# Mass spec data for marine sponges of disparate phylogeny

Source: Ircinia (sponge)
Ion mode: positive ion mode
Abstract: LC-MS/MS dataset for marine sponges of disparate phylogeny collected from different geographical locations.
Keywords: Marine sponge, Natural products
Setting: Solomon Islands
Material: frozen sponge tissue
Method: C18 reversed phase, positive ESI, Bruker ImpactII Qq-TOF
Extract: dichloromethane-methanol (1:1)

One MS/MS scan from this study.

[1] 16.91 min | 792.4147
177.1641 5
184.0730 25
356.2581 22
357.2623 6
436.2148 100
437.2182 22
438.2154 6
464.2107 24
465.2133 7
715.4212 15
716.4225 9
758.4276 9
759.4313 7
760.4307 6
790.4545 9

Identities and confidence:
1 (792.4147): Unassigned.
